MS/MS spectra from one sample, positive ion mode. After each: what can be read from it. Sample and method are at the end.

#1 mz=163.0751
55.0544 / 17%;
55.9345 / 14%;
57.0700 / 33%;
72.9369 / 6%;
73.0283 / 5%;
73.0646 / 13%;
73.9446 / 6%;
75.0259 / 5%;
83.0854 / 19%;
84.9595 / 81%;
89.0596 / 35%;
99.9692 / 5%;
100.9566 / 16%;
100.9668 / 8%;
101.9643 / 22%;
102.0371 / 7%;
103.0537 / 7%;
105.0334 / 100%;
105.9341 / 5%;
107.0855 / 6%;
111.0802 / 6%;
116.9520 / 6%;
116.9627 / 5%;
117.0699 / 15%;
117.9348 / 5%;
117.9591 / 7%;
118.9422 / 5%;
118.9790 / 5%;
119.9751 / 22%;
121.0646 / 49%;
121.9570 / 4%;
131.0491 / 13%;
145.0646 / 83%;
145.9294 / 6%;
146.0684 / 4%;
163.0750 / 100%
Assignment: Composition C10H11O2+; not identified further. Possibly formed in the source. RT = 343 s.
Peaks: 55.0544: C4H7+; 73.0283: C3H5O2+ (loss of C7H6); 103.0537: C8H7+ (loss of C2H4O2); 105.0334: C7H5O+ (loss of C3H6O); 107.0855: C8H11+ (loss of C2O2); 117.0699: C9H9+ (loss of CH2O2); 121.0646: C8H9O+ (loss of C2H2O); 131.0491: C9H7O+ (loss of CH4O); 145.0646: C10H9O+ (loss of H2O); 163.0750: C10H11O2+ precursor

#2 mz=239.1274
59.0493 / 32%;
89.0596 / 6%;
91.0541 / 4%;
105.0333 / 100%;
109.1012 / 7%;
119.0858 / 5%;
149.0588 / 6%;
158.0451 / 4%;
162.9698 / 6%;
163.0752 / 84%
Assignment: C13H19O4+; most likely C13H18O4 as [M+H]+. No structure assigned. RT = 345 s.
Peaks: 59.0493: C3H7O+; 89.0596: C4H9O2+; 91.0541: C7H7+; 105.0333: C7H5O+; 109.1012: C8H13+; 119.0858: C9H11+; 149.0588: C9H9O2+ (loss of C4H10O2); 163.0752: C10H11O2+ (loss of C3H8O2)
Structure candidates for C13H18O4 [M+H]+, most likely first: 2-[2-(2-methoxyethoxy)ethoxy]-1-phenylethanone, COCCOCCOCC(=O)c1ccccc1 0.14; 1-(2-hydroxypropoxy)propan-2-yl benzoate, CC(O)COCC(C)OC(=O)c1ccccc1 0.09; something else 0.77

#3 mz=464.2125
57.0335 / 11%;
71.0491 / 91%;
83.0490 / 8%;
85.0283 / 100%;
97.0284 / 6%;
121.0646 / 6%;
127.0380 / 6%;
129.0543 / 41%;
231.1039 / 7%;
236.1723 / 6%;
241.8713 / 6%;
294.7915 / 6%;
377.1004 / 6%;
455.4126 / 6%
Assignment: C20H34NO11+; most likely C20H30O11 as [M+NH4]+. No structure assigned. RT = 337 s.
Peaks: 57.0335: C3H5O+; 71.0491: C4H7O+; 83.0490: C5H7O+; 85.0283: C4H5O2+; 97.0284: C5H5O2+; 121.0646: C8H9O+; 127.0380: C6H7O3+; 129.0543: C6H9O3+
Structure candidates for C20H30O11 [M+NH4]+, most likely first: crosatoside B, CC1OC(OC2C(OCCc3ccc(O)cc3)OC(CO)C(O)C2O)C(O)C(O)C1O 0.07; CC1OC(OCC2OC(Oc3ccc(CCO)cc3)C(O)C(O)C2O)C(O)C(O)C1O 0.04; something else 0.89

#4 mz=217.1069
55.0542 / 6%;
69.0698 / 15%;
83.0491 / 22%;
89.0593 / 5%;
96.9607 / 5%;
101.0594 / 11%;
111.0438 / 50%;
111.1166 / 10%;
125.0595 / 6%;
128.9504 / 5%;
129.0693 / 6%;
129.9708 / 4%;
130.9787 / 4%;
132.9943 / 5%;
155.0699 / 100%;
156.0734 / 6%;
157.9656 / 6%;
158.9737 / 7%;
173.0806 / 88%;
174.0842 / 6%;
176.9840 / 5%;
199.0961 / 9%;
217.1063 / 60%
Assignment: Composition C10H17O5+; not identified further. RT = 360 s.
Peaks: 55.0542: C4H7+; 69.0698: C5H9+; 83.0491: C5H7O+; 89.0593: C4H9O2+; 101.0594: C5H9O2+; 111.0438: C6H7O2+; 111.1166: C8H15+; 125.0595: C7H9O2+ (loss of C3H8O3); 155.0699: C8H11O3+ (loss of C2H6O2); 173.0806: C8H13O4+ (loss of C2H4O); 199.0961: C10H15O4+ (loss of H2O); 217.1063: C10H17O5+ precursor

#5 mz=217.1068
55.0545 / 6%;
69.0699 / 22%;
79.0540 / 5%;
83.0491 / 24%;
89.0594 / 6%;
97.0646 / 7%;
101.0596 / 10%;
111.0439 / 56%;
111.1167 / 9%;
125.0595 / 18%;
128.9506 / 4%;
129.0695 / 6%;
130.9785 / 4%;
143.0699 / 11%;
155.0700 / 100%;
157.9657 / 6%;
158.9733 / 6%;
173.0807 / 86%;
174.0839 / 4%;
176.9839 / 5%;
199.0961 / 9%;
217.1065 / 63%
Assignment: Composition C10H17O5+; not identified further. RT = 349 s.
Peaks: 55.0545: C4H7+; 69.0699: C5H9+; 79.0540: C6H7+; 83.0491: C5H7O+; 89.0594: C4H9O2+; 97.0646: C6H9O+; 101.0596: C5H9O2+; 111.0439: C6H7O2+; 111.1167: C8H15+; 125.0595: C7H9O2+ (loss of C3H8O3); 143.0699: C7H11O3+ (loss of C3H6O2); 155.0700: C8H11O3+ (loss of C2H6O2); 173.0807: C8H13O4+ (loss of C2H4O); 199.0961: C10H15O4+ (loss of H2O); 217.1065: C10H17O5+ precursor

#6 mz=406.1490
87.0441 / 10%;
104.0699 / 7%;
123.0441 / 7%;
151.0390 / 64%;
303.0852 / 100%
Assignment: Best ion formula, uncertain: C20H24NO8+. RT = 367 s.
Peaks: 87.0441: C4H7O2+; 104.0699: C4H10NO2+; 123.0441: C7H7O2+; 151.0390: C8H7O3+; 303.0852: C16H15O6+

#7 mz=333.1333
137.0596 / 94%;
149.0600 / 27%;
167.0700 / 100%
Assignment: Composition C18H21O6+; not identified further. RT = 353 s.
Peaks: 137.0596: C8H9O2+; 149.0600: C9H9O2+; 167.0700: C9H11O3+

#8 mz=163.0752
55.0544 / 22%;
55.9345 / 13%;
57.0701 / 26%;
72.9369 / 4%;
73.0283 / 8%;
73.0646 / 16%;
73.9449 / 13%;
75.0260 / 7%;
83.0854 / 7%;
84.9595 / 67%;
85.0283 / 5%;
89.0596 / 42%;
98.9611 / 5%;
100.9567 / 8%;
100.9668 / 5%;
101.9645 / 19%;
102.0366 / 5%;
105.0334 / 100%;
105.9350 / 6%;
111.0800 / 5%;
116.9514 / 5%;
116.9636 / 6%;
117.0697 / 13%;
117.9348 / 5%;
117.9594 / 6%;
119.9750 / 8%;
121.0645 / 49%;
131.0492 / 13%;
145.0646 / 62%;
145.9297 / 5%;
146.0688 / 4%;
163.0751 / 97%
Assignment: Composition C10H11O2+; not identified further. RT = 364 s.
Peaks: 55.0544: C4H7+; 73.0283: C3H5O2+ (loss of C7H6); 85.0283: C4H5O2+ (loss of C6H6); 105.0334: C7H5O+ (loss of C3H6O); 117.0697: C9H9+ (loss of CH2O2); 121.0645: C8H9O+ (loss of C2H2O); 131.0492: C9H7O+ (loss of CH4O); 145.0646: C10H9O+ (loss of H2O); 163.0751: C10H11O2+ precursor

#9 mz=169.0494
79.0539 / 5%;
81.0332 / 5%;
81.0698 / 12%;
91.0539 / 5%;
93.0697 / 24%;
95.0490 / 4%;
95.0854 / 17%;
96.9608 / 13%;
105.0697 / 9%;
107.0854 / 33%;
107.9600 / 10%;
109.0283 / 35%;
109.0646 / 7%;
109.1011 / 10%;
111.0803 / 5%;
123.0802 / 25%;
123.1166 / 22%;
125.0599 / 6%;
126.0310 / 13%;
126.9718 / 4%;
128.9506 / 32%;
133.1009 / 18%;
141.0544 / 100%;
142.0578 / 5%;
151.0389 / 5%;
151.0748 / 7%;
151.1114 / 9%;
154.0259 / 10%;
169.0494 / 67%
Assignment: C8H9O4+; most likely C8H8O4 as [M+H]+. No structure assigned. RT = 358 s.
Peaks: 79.0539: C6H7+ (loss of C2H2O4); 81.0332: C5H5O+ (loss of C3H4O3); 81.0698: C6H9+ (loss of C2O4); 91.0539: C7H7+ (loss of CH2O4); 95.0490: C6H7O+ (loss of C2H2O3); 109.0283: C6H5O2+ (loss of C2H4O2); 125.0599: C7H9O2+ (loss of CO2); 126.0310: C6H6O3+•; 141.0544: C7H9O3+ (loss of CO); 151.0389: C8H7O3+ (loss of H2O); 154.0259: C7H6O4+•; 169.0494: C8H9O4+ precursor
Structure candidates for C8H8O4 [M+H]+, most likely first: 2,6-Dimethoxyquinone, COC1=CC(=O)C=C(OC)C1=O 0.16; 2,5-Dimethoxy-1,4-benzoquinone, COC1=CC(=O)C(OC)=CC1=O 0.10; 4,5-dimethoxycyclohexa-3,5-diene-1,2-dione, COC1=CC(=O)C(=O)C=C1OC 0.04; 3,5-dimethoxycyclohexa-3,5-diene-1,2-dione, COC1=CC(=O)C(=O)C(OC)=C1 0.04; something else 0.66

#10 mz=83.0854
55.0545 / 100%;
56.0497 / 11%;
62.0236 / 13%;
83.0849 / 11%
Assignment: Composition C6H11+; not identified further. RT = 348 s.
Peaks: 55.0545: C4H7+ (loss of C2H4); 83.0849: C6H11+ precursor

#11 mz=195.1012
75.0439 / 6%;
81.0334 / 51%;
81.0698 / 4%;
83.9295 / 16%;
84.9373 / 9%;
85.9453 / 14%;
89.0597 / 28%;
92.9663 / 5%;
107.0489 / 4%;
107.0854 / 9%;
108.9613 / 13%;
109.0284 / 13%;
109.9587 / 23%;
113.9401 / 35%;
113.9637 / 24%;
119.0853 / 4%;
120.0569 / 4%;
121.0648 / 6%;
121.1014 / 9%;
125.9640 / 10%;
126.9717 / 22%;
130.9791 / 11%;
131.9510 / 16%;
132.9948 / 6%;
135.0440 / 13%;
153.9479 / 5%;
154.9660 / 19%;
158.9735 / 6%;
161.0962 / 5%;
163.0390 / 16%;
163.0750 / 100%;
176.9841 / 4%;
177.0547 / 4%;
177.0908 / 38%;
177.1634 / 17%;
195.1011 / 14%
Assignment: C11H15O3+; most likely C11H14O3 as [M+H]+. No structure assigned. RT = 340 s.
Peaks: 75.0439: C3H7O2+; 81.0334: C5H5O+; 81.0698: C6H9+; 107.0489: C7H7O+ (loss of C4H8O2); 107.0854: C8H11+ (loss of C3H4O3); 109.0284: C6H5O2+ (loss of C5H10O); 119.0853: C9H11+ (loss of C2H4O3); 121.0648: C8H9O+ (loss of C3H6O2); 121.1014: C9H13+ (loss of C2H2O3); 135.0440: C8H7O2+ (loss of C3H8O); 163.0750: C10H11O2+ (loss of CH4O); 177.0908: C11H13O2+ (loss of H2O); 195.1011: C11H15O3+ precursor

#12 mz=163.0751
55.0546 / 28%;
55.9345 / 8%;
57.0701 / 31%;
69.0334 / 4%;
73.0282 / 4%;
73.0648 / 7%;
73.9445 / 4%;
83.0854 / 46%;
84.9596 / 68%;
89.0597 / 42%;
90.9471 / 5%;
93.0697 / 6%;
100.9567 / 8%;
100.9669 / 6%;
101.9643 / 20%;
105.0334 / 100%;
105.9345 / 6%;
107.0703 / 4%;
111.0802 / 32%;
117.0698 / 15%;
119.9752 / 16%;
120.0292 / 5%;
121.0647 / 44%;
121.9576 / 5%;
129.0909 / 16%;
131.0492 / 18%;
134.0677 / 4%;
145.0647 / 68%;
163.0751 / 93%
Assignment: C10H11O2+; most likely C10H10O2 as [M+H]+. No structure assigned. RT = 354 s.
Peaks: 55.0546: C4H7+; 69.0334: C4H5O+ (loss of C6H6O); 73.0282: C3H5O2+ (loss of C7H6); 93.0697: C7H9+ (loss of C3H2O2); 105.0334: C7H5O+ (loss of C3H6O); 117.0698: C9H9+ (loss of CH2O2); 121.0647: C8H9O+ (loss of C2H2O); 131.0492: C9H7O+ (loss of CH4O); 145.0647: C10H9O+ (loss of H2O); 163.0751: C10H11O2+ precursor
Structure candidates for C10H10O2 [M+H]+, most likely first: Benzoylacetone, CC(=O)CC(=O)c1ccccc1 0.29; p-hydroxyphenylbut-3-ene-2-one, CC(=O)C=Cc1ccc(O)cc1 0.07; Allyl benzoate, C=CCOC(=O)c1ccccc1 0.04; something else 0.60

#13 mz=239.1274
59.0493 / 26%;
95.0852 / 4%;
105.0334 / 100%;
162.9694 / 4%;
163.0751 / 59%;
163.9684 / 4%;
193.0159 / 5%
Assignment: C13H19O4+; most likely C13H18O4 as [M+H]+. No structure assigned. RT = 358 s.
Peaks: 59.0493: C3H7O+; 95.0852: C7H11+; 105.0334: C7H5O+; 163.0751: C10H11O2+ (loss of C3H8O2)
Structure candidates for C13H18O4 [M+H]+, most likely first: 2-[2-(2-methoxyethoxy)ethoxy]-1-phenylethanone, COCCOCCOCC(=O)c1ccccc1 0.14; 1-(2-hydroxypropoxy)propan-2-yl benzoate, CC(O)COCC(C)OC(=O)c1ccccc1 0.09; something else 0.77

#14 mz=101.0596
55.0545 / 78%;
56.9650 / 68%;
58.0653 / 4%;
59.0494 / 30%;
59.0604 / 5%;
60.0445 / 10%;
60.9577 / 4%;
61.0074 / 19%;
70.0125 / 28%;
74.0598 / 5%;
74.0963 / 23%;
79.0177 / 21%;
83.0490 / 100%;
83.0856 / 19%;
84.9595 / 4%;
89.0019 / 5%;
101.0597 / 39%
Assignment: C5H9O2+; most likely C5H8O2 as [M+H]+. No structure assigned. RT = 355 s.
Peaks: 55.0545: C4H7+ (loss of CH2O2); 59.0494: C3H7O+ (loss of C2H2O); 83.0490: C5H7O+ (loss of H2O); 101.0597: C5H9O2+ precursor
Structure candidates for C5H8O2 [M+H]+, most likely first: Acetylacetone, CC(=O)CC(C)=O 0.13; 4-Oxopentanal, CC(=O)CCC=O 0.11; Glutaraldehyde, O=CCCCC=O 0.07; 5-valerolactone, O=C1CCCCO1 0.06; something else 0.63

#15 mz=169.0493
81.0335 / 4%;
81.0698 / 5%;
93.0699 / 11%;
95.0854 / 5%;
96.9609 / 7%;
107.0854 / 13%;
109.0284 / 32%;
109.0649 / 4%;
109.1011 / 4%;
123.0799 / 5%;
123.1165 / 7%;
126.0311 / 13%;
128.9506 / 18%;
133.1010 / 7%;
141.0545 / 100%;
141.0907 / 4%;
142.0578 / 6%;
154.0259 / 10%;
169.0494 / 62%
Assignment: C8H9O4+; most likely C8H8O4 as [M+H]+. No structure assigned. RT = 337 s.
Peaks: 81.0335: C5H5O+ (loss of C3H4O3); 81.0698: C6H9+ (loss of C2O4); 109.0284: C6H5O2+ (loss of C2H4O2); 126.0311: C6H6O3+•; 141.0545: C7H9O3+ (loss of CO); 169.0494: C8H9O4+ precursor
Structure candidates for C8H8O4 [M+H]+, most likely first: 2,6-Dimethoxyquinone, COC1=CC(=O)C=C(OC)C1=O 0.16; 2,5-Dimethoxy-1,4-benzoquinone, COC1=CC(=O)C(OC)=CC1=O 0.10; 4,5-dimethoxycyclohexa-3,5-diene-1,2-dione, COC1=CC(=O)C(=O)C=C1OC 0.04; 3,5-dimethoxycyclohexa-3,5-diene-1,2-dione, COC1=CC(=O)C(=O)C(OC)=C1 0.04; something else 0.66

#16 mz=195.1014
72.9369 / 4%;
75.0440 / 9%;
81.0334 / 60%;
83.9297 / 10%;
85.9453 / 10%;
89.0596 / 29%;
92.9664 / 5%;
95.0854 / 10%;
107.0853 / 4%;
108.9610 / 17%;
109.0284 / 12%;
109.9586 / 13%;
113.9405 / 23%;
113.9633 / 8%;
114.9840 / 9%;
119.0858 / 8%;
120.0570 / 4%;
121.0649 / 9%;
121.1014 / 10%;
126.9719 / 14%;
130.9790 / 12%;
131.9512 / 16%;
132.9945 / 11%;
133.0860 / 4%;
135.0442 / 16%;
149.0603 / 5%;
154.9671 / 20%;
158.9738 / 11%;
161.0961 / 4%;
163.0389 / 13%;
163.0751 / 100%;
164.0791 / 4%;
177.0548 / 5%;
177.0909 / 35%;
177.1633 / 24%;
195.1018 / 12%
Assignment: C11H15O3+; most likely C11H14O3 as [M+H]+. No structure assigned. RT = 351 s.
Peaks: 75.0440: C3H7O2+; 81.0334: C5H5O+; 95.0854: C7H11+; 107.0853: C8H11+ (loss of C3H4O3); 109.0284: C6H5O2+ (loss of C5H10O); 119.0858: C9H11+ (loss of C2H4O3); 121.0649: C8H9O+ (loss of C3H6O2); 121.1014: C9H13+ (loss of C2H2O3); 135.0442: C8H7O2+ (loss of C3H8O); 149.0603: C9H9O2+ (loss of C2H6O); 163.0751: C10H11O2+ (loss of CH4O); 177.0909: C11H13O2+ (loss of H2O); 195.1018: C11H15O3+ precursor

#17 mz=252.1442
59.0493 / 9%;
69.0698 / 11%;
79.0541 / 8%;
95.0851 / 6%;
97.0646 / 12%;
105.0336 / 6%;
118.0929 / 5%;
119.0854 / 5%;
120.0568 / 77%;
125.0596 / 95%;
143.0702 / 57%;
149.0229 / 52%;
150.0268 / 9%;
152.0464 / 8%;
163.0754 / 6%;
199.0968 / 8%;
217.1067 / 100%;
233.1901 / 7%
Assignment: C10H22NO6+; most likely C10H18O6 as [M+NH4]+. No structure assigned. RT = 354 s.
Peaks: 59.0493: C3H7O+; 69.0698: C5H9+; 79.0541: C6H7+; 95.0851: C7H11+; 97.0646: C6H9O+; 105.0336: C7H5O+; 119.0854: C9H11+; 120.0568: C8H8O+•; 125.0596: C7H9O2+; 143.0702: C7H11O3+; 163.0754: C10H11O2+ (loss of H11NO4); 199.0968: C10H15O4+ (loss of 2 H2O + NH3); 217.1067: C10H17O5+ (loss of H2O + NH3)
Structure candidates for C10H18O6 [M+NH4]+, most likely first: 7-(2,3-dihydroxypropoxy)-7-oxoheptanoic acid, O=C(O)CCCCCC(=O)OCC(O)CO (in silico) 0.09; O=C(O)CCCCCC(=O)OC(CO)CO (in silico) 0.05; something else 0.86

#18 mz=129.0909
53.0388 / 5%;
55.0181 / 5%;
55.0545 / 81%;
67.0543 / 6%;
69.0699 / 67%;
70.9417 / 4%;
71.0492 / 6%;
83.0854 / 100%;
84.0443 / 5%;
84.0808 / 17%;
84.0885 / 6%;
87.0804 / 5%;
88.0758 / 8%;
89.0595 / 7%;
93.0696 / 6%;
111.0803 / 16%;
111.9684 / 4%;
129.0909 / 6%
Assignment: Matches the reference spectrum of 5-propyloxolan-2-one. Formula C7H12O2, ion [M+H]+, structure CCCC1CCC(=O)O1. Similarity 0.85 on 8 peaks. RT = 354 s.
Peaks: 53.0388: C4H5+ (loss of C3H8O2); 55.0181: C3H3O+ (loss of C4H10O); 55.0545: C4H7+ (loss of C3H6O2); 67.0543: C5H7+ (loss of C2H6O2); 69.0699: C5H9+ (loss of C2H4O2); 71.0492: C4H7O+ (loss of C3H6O); 83.0854: C6H11+ (loss of CH2O2); 87.0804: C5H11O+ (loss of C2H2O); 93.0696: C7H9+ (loss of 2 H2O); 111.0803: C7H11O+ (loss of H2O); 129.0909: C7H13O2+ precursor

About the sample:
Listed for the study as a whole: Bacteria, Fungi
Mass spectrometer: Q Exactive Plus
Sample metadata: method: reverse phase LC-MS/MS, Q Exactive Plus; material: wood shavings extract; extract: 50% methanol soak
Data set: Chemical composition of material extractives influences microbial growth and dynamics on wetted wood materials
Accession: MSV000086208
